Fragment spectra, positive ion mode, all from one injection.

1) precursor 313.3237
x=313.3238 y=100 precursor,
x=142.1602 y=36 C9H20N+ (C10H21NO lost),
x=172.1711 y=33 C10H22NO+ (C9H19N lost),
x=130.1600 y=1,
x=201.1978 y=1,
x=184.1714 y=1
Which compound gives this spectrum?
Ion C19H41N2O+, likely [M+H]+ of C19H40N2O; structure open. Confidence 1.00. It comes off at 1069 s.
Candidates for C19H40N2O [M+H]+, with the chance of each: CCCCCCCCNCCC(=O)NCCCCCCCC (in silico) 0.10; other 0.90

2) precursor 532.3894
x=133.0870 y=100,
x=277.2184 y=77 C18H29O2+,
x=165.0923 y=45 C10H13O2+,
x=233.1918 y=36 C16H25O+,
x=403.2361 y=32 C20H35O8+ (C8H19N lost),
x=177.1135 y=29,
x=121.0658 y=27 C8H9O+,
x=209.1190 y=23 C12H17O3+,
x=515.3617 y=13 C28H51O8+ (NH3 lost),
x=321.2451 y=11
Annotation?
Ion C28H54NO8+, likely [M+NH4]+ of C28H50O8; structure open. Class: Benzene and substituted derivatives. Confidence 0.99. It comes off at 994 s.
Candidates for C28H50O8 [M+NH4]+, with the chance of each: CC(C)(C)CC(C)(C)c1ccc(OCCOCCOCCOCCOCCOCCOCCO)cc1 0.51; other 0.49

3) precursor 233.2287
x=233.2284 y=100 precursor,
x=121.1022 y=28 C9H13+ (C8H16 lost),
x=135.1179 y=27 C10H15+ (C7H14 lost),
x=149.1337 y=10 C11H17+ (C6H12 lost),
x=95.0864 y=8 C7H11+ (C10H18 lost),
x=151.1494 y=7 C11H19+ (C6H10 lost),
x=109.1021 y=4 C8H13+ (C9H16 lost),
x=107.0864 y=3 C8H11+ (C9H18 lost),
x=163.1495 y=3 C12H19+ (C5H10 lost),
x=137.1336 y=3 C10H17+ (C7H12 lost)
Annotation?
The ion is C17H29+. Confidence 1.00. It comes off at 988 s.

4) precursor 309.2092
x=291.1979 y=100 C18H27O3+ (H2O lost),
x=253.1455 y=66 C14H21O4+ (C4H8 lost),
x=235.1348 y=51 C14H19O3+ (C4H10O lost),
x=309.2076 y=44 precursor,
x=221.1190 y=31 C13H17O3+ (C5H12O lost),
x=193.1237 y=28 C12H17O2+ (C6H12O2 lost),
x=249.1505 y=21 C15H21O3+ (C3H8O lost),
x=179.1080 y=18 C11H15O2+ (C7H14O2 lost),
x=161.0974 y=17 C11H13O+ (C7H16O3 lost),
x=175.1133 y=17 C12H15O+ (C6H14O3 lost)
Identity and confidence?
The ion is C18H29O4+. Confidence 0.98. It comes off at 369 s.

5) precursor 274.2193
x=274.2181 y=100 precursor,
x=239.1812 y=99 C18H23+ (H2O + NH3 lost),
x=257.1920 y=90 C18H25O+ (NH3 lost),
x=159.1180 y=41 C12H15+ (C6H13NO lost),
x=145.1022 y=28 C11H13+ (C7H15NO lost),
x=173.1339 y=22 C13H17+ (C5H11NO lost),
x=105.0707 y=20 C8H9+ (C10H19NO lost),
x=183.1181 y=18,
x=133.1022 y=15 C10H13+ (C8H15NO lost),
x=119.0864 y=15 C9H11+ (C9H17NO lost)
What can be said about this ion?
Tentative composition C18H28NO+. Confidence 0.81. It comes off at 900 s.

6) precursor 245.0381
x=245.0387 y=100 precursor,
x=181.0667 y=76 C13H9O+ (CHClO lost),
x=182.0743 y=41 C13H10O+•,
x=227.0279 y=10 C14H8ClO+ (H2O lost),
x=165.0716 y=9 C13H9+ (CHClO2 lost),
x=153.0714 y=8 C12H9+ (C2HClO2 lost),
x=199.0327 y=6 C13H8Cl+ (CH2O2 lost),
x=197.0617 y=6 C13H9O2+ (CHCl lost),
x=217.0434 y=5 C13H10ClO+ (CO lost),
x=209.0729 y=3
Annotation?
Tentative composition C14H10ClO2+. Confidence 0.66. It comes off at 1078 s.

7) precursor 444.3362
x=121.0658 y=100 C8H9O+,
x=165.0924 y=71 C10H13O2+,
x=133.0870 y=70,
x=233.1918 y=47 C16H25O+,
x=277.2185 y=38,
x=315.1827 y=27 C16H27O6+ (C8H19N lost),
x=209.1191 y=21 C12H17O3+,
x=147.0816 y=19 C10H11O+,
x=177.1134 y=9,
x=227.1295 y=5 C12H19O4+
Annotation?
Ion C24H46NO6+, likely [M+NH4]+ of C24H42O6; structure open. Confidence 0.98. It comes off at 1004 s.
Candidates for C24H42O6 [M+NH4]+, with the chance of each: CC(C)(C)CC(C)(C)c1ccc(OCCOCCOCCOCCOCCO)cc1 0.52; CCCCCC(C)(C)c1ccc(OCCOCCOCCOCCOCCO)cc1 0.04; other 0.44

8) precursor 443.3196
x=397.3134 y=100 C27H41O2+ (CH2O2 lost),
x=443.3196 y=63 precursor,
x=235.1714 y=16 C15H23O2+,
x=425.3089 y=13 C28H41O3+ (H2O lost),
x=189.1653 y=13 C14H21+,
x=327.2348 y=10 C22H31O2+ (C6H12O2 lost),
x=177.1653 y=8 C13H21+,
x=355.2662 y=7 C24H35O2+ (C4H8O2 lost),
x=209.1555 y=5 C13H21O2+,
x=351.3076 y=5 C26H39+ (C2H4O4 lost)
Best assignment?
The ion is C28H43O4+. Confidence 1.00. It comes off at 1147 s.

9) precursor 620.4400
x=133.0870 y=100 C6H13O3+,
x=277.2182 y=72 C18H29O2+,
x=177.1134 y=35 C8H17O4+,
x=233.1916 y=27 C16H25O+,
x=165.0922 y=26 C10H13O2+,
x=603.4139 y=16 C32H59O10+ (NH3 lost),
x=321.2452 y=15 C20H33O3+,
x=121.0657 y=13 C8H9O+,
x=491.2886 y=13 C24H43O10+ (C8H19N lost),
x=209.1191 y=11 C12H17O3+
What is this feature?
Ion C32H62NO10+, likely [M+NH4]+ of C32H58O10; structure open. Class: Benzene and substituted derivatives. Confidence 1.00. It comes off at 980 s.
Candidates for C32H58O10 [M+NH4]+, with the chance of each: Igepal CA, CC(C)(C)CC(C)(C)c1ccc(OCCOCCOCCOCCOCCOCCOCCOCCOCCO)cc1 0.44; CCCCCCCCc1ccc(OCCOCCOCCOCCOCCOCCOCCOCCOCCO)cc1 0.14; other 0.42

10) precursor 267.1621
x=179.1445 y=100 C12H19O+ (C3H4O3 lost),
x=267.1611 y=34 precursor,
x=239.1662 y=20 C14H23O3+ (CO lost),
x=165.1289 y=4 C11H17O+ (C4H6O3 lost),
x=169.0873 y=3,
x=137.1336 y=2,
x=141.0922 y=2,
x=109.0657 y=2
Identity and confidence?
The ion is C15H23O4+. Confidence 0.99. It comes off at 1011 s.

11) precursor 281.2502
x=95.0863 y=100 C7H11+ (C11H22O2 lost),
x=109.1020 y=69 C8H13+ (C10H20O2 lost),
x=123.1177 y=33 C9H15+ (C9H18O2 lost),
x=97.1020 y=25 C7H13+ (C11H20O2 lost),
x=246.2316 y=24,
x=137.1333 y=20 C10H17+ (C8H16O2 lost),
x=121.1019 y=20 C9H13+ (C9H20O2 lost),
x=264.2422 y=18,
x=135.1178 y=16 C10H15+ (C8H18O2 lost),
x=245.2280 y=14 C18H29+ (2 H2O lost)
Best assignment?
The ion is C18H33O2+. Confidence 1.00. It comes off at 1050 s.

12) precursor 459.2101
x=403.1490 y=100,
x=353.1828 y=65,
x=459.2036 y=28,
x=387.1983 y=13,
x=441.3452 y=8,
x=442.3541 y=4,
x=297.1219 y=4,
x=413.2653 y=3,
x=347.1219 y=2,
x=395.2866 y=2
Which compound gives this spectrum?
No annotation. It comes off at 720 s.

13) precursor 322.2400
x=305.2144 y=100 C19H29O3+ (NH3 lost),
x=304.2708 y=48,
x=262.2028 y=9,
x=287.2858 y=9,
x=277.1993 y=8,
x=286.2112 y=4,
x=170.1905 y=3,
x=290.3360 y=3,
x=269.3279 y=3,
x=278.1231 y=3
Best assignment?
The ion is C19H32NO3+. Confidence 0.98. It comes off at 733 s.

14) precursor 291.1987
x=291.1984 y=100 precursor,
x=249.1874 y=84 C16H25O2+ (C2H2O lost),
x=201.1294 y=6 C14H17O+ (C4H10O2 lost),
x=183.1185 y=6,
x=259.1718 y=5 C17H23O2+ (CH4O lost),
x=159.1184 y=3,
x=159.0820 y=3,
x=217.1607 y=3,
x=161.0976 y=2,
x=231.1765 y=2
Best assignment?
The ion is C18H27O3+. Confidence 1.00. It comes off at 653 s.

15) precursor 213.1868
x=213.1866 y=100 precursor,
x=159.1392 y=71 C9H19O2+ (C4H6 lost),
x=141.1285 y=28 C9H17O+ (C4H8O lost),
x=123.1179 y=7 C9H15+ (C4H10O2 lost),
x=103.0763 y=3 C5H11O2+ (C8H14 lost),
x=139.1128 y=2
Which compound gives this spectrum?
The ion is C13H25O2+. Confidence 0.97. It comes off at 708 s.

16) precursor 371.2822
x=245.1768 y=100 C13H25O4+ (C8H14O lost),
x=227.1659 y=55 C13H23O3+ (C8H16O2 lost),
x=299.2241 y=53 C17H31O4+ (C4H8O lost),
x=281.2134 y=38 C17H29O3+ (C4H10O2 lost),
x=195.0377 y=30,
x=181.1601 y=16 C12H21O+ (C9H18O4 lost),
x=163.1495 y=14 C12H19+,
x=371.2839 y=10 precursor,
x=173.1339 y=8 C13H17+ (C8H22O5 lost),
x=353.2713 y=6 C21H37O4+ (H2O lost)
Which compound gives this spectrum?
Formula C21H38O5 ([M+H]+), rings plus double bonds: 3. No structure assigned. It comes off at 697 s.

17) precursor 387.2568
x=387.2567 y=100 precursor,
x=341.2507 y=62 C23H33O2+ (CH2O2 lost),
x=261.1872 y=40 C17H25O2+ (C7H10O2 lost),
x=343.2661 y=21 C23H35O2+ (CO2 lost),
x=273.1873 y=14 C18H25O2+ (C6H10O2 lost),
x=259.1718 y=12 C17H23O2+ (C7H12O2 lost),
x=295.2448 y=10 C22H31+ (C2H4O4 lost),
x=297.2606 y=6 C22H33+ (C2H2O4 lost),
x=331.1335 y=6,
x=369.2461 y=4 C24H33O3+ (H2O lost)
Identity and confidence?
The ion is C24H35O4+. Confidence 0.97. It comes off at 948 s.

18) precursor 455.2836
x=455.2825 y=100 precursor,
x=409.2771 y=42 C27H37O3+ (CH2O2 lost),
x=368.2376 y=12 C24H32O3+•,
x=235.1346 y=11 C14H19O3+,
x=139.0764 y=9 C8H11O2+,
x=193.1237 y=8 C12H17O2+,
x=391.2663 y=7 C27H35O2+ (CH2O2 + H2O lost),
x=340.2426 y=6 C23H32O2+•,
x=437.2718 y=5 C28H37O4+ (H2O lost),
x=381.2816 y=5 C26H37O2+ (C2H2O3 lost)
Annotation?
Tentative composition C28H39O5+. Confidence 0.87. It comes off at 681 s.

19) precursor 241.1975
x=241.1972 y=100 precursor,
x=173.1341 y=33 C13H17+ (C5H8 lost),
x=199.1498 y=22 C15H19+ (C3H6 lost),
x=185.1341 y=20 C14H17+ (C4H8 lost),
x=131.0867 y=12 C10H11+ (C8H14 lost),
x=171.1183 y=6 C13H15+ (C5H10 lost),
x=143.0868 y=5 C11H11+ (C7H14 lost),
x=117.0709 y=5 C9H9+ (C9H16 lost),
x=159.1182 y=5 C12H15+ (C6H10 lost),
x=129.0710 y=4 C10H9+ (C8H16 lost)
What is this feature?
The ion is C18H25+. Confidence 0.99. It comes off at 1034 s.

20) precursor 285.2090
x=231.1609 y=100 C12H23O4+ (C4H6 lost),
x=213.1502 y=53 C12H21O3+ (C4H8O lost),
x=285.2083 y=52 precursor,
x=167.1445 y=33 C11H19O+ (C5H10O3 lost),
x=149.1337 y=31 C11H17+ (C5H12O4 lost),
x=267.1978 y=16 C16H27O3+ (H2O lost),
x=195.1395 y=8 C12H19O2+ (C4H10O2 lost),
x=159.1181 y=6,
x=177.1288 y=6,
x=185.1552 y=4 C11H21O2+ (C5H8O2 lost)
What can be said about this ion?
Ion C16H29O4+, likely [M+H]+ of C16H28O4; structure open. Confidence 0.75. It comes off at 985 s.
Candidates for C16H28O4 [M+H]+, with the chance of each: 1,6-dioxacyclooctadecane-7,18-dione, O=C1CCCCCCCCCCC(=O)OCCCCO1 0.17; 3-methyl-1,5-dioxacycloheptadecane-6,17-dione, CC1COC(=O)CCCCCCCCCCC(=O)OC1 0.16; other 0.67

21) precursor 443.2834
x=233.1554 y=100 C15H21O2+,
x=175.1132 y=16 C12H15O+,
x=215.1447 y=10 C15H19O+,
x=443.2825 y=8 precursor,
x=139.0763 y=6 C8H11O2+,
x=205.1603 y=6 C14H21O+,
x=193.1237 y=5 C12H17O2+,
x=211.1346 y=3,
x=125.0607 y=3,
x=123.0815 y=2
What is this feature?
Tentative composition C27H39O5+. Confidence 0.90. It comes off at 869 s.

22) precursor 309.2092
x=253.1458 y=100 C14H21O4+ (C4H8 lost),
x=221.1193 y=85 C13H17O3+ (C5H12O lost),
x=309.2086 y=42 precursor,
x=115.0400 y=42 C5H7O3+ (C13H22O lost),
x=277.1822 y=13 C17H25O3+ (CH4O lost),
x=193.1239 y=11 C12H17O2+ (C6H12O2 lost),
x=165.0561 y=7 C9H9O3+ (C9H20O lost),
x=249.1873 y=7 C16H25O2+ (C2H4O2 lost),
x=179.1082 y=5 C11H15O2+ (C7H14O2 lost),
x=197.0826 y=5 C10H13O4+ (C8H16 lost)
Identity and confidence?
The ion is C18H29O4+. Confidence 0.99. It comes off at 480 s.

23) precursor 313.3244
x=313.3237 y=100 precursor,
x=142.1601 y=36 C9H20N+ (C10H21NO lost),
x=172.1710 y=34 C10H22NO+ (C9H19N lost),
x=130.1601 y=1,
x=201.1982 y=1
Which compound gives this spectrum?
Ion C19H41N2O+, likely [M+H]+ of C19H40N2O; structure open. Confidence 1.00. It comes off at 993 s.
Candidates for C19H40N2O [M+H]+, with the chance of each: CCCCCCCCNCCC(=O)NCCCCCCCC (in silico) 0.10; other 0.90

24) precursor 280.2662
x=280.2659 y=100 precursor,
x=263.2390 y=73 C18H31O+ (NH3 lost),
x=245.2285 y=53 C18H29+ (H2O + NH3 lost),
x=95.0864 y=17 C7H11+ (C11H23NO lost),
x=109.1021 y=17 C8H13+ (C10H21NO lost),
x=123.1178 y=11 C9H15+ (C9H19NO lost),
x=97.1020 y=9 C7H13+ (C11H21NO lost),
x=114.0923 y=9 C6H12NO+ (C12H22 lost),
x=128.1080 y=9 C7H14NO+ (C11H20 lost),
x=165.1652 y=8 C12H21+ (C6H13NO lost)
Identity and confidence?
The ion is C18H34NO+. Confidence 1.00. It comes off at 833 s.

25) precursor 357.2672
x=231.1608 y=100 C12H23O4+ (C8H14O lost),
x=213.1500 y=51 C12H21O3+ (C8H16O2 lost),
x=285.2083 y=50 C16H29O4+ (C4H8O lost),
x=267.1976 y=38 C16H27O3+ (C4H10O2 lost),
x=167.1445 y=18 C11H19O+ (C9H18O4 lost),
x=149.1336 y=14 C11H17+,
x=339.1622 y=11,
x=357.2711 y=8,
x=339.2560 y=7 C20H35O4+ (H2O lost),
x=321.1517 y=6
Annotation?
C20H37O5+ fits the precursor and fragments; [M+H]+ of C20H36O5. Structure not assigned. It comes off at 432 s.

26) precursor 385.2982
x=259.1927 y=100 C14H27O4+ (C8H14O lost),
x=313.2399 y=50 C18H33O4+ (C4H8O lost),
x=241.1819 y=48 C14H25O3+ (C8H16O2 lost),
x=295.2293 y=34 C18H31O3+ (C4H10O2 lost),
x=195.1759 y=15 C13H23O+ (C9H18O4 lost),
x=177.1654 y=12 C13H21+,
x=385.2993 y=9 precursor,
x=187.1496 y=6 C14H19+ (C8H22O5 lost),
x=223.1712 y=6 C14H23O2+ (C8H18O3 lost),
x=277.2184 y=5
What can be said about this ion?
Tentative composition C22H41O5+. Confidence 0.64. It comes off at 894 s.
Candidates for C22H40O5 [M+H]+, with the chance of each: O=C1CCCCCCCCCCCCC(=O)OCCCCOCCCCO1 (in silico) 0.13; other 0.87

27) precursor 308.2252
x=291.1981 y=100 C18H27O3+ (NH3 lost),
x=170.1190 y=71 C9H16NO2+ (C9H14O lost),
x=179.1082 y=35 C11H15O2+ (C7H15NO lost),
x=153.0924 y=22 C9H13O2+ (C9H17NO lost),
x=152.1081 y=16 C9H14NO+ (C9H16O2 lost),
x=308.2232 y=15 precursor,
x=263.2029 y=14 C17H27O2+ (CH3NO lost),
x=107.0865 y=14 C8H11+,
x=135.0816 y=13 C9H11O+ (C9H19NO2 lost),
x=171.1030 y=12 C9H15O3+ (C9H15N lost)
What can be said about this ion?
The ion is C18H30NO3+. Confidence 0.99. It comes off at 410 s.

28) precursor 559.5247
x=542.4971 y=100 C36H64NO2+ (NH3 lost),
x=524.4871 y=74 C36H62NO+ (H2O + NH3 lost),
x=430.4078 y=71 C29H52NO+ (C7H15NO lost),
x=416.3916 y=52 C28H50NO+ (C8H17NO lost),
x=525.4711 y=46,
x=559.5240 y=34 precursor,
x=444.4239 y=17 C30H54NO+ (C6H13NO lost),
x=507.4588 y=15,
x=503.1610 y=15,
x=413.3808 y=11 C29H49O+ (C7H18N2O lost)
Annotation?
Tentative composition C36H67N2O2+. Confidence 0.81. It comes off at 849 s.

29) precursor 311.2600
x=257.2131 y=100 C15H29O3+ (C4H6 lost),
x=311.2609 y=41 precursor,
x=239.2025 y=26 C15H27O2+ (C4H8O lost),
x=293.2502 y=16 C19H33O2+ (H2O lost),
x=109.1021 y=10 C8H13+,
x=203.1809 y=9,
x=221.1916 y=8 C15H25O+ (C4H10O2 lost),
x=95.0864 y=8 C7H11+,
x=211.2074 y=8 C14H27O+ (C5H8O2 lost),
x=193.1966 y=8 C14H25+ (C5H10O3 lost)
Identity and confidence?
Tentative composition C19H35O3+. Confidence 0.63. It comes off at 903 s.

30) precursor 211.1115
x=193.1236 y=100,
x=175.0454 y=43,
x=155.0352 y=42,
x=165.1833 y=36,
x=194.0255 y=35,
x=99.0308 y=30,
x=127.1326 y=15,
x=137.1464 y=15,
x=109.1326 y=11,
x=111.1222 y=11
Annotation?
Not annotated. It comes off at 769 s.

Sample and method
Organism: Mus musculus
Mass spectrometer: LTQ Orbitrap Velos
Preparation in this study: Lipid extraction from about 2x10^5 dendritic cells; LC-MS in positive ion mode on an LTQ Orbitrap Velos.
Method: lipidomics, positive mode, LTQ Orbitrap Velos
Material: dendritic cells
Treatment: West Nile virus wild type (WNV-NY)
Time: 24 h
Project: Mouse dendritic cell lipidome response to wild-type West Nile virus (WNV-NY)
Tags: omics, proteomics, West Nile virus
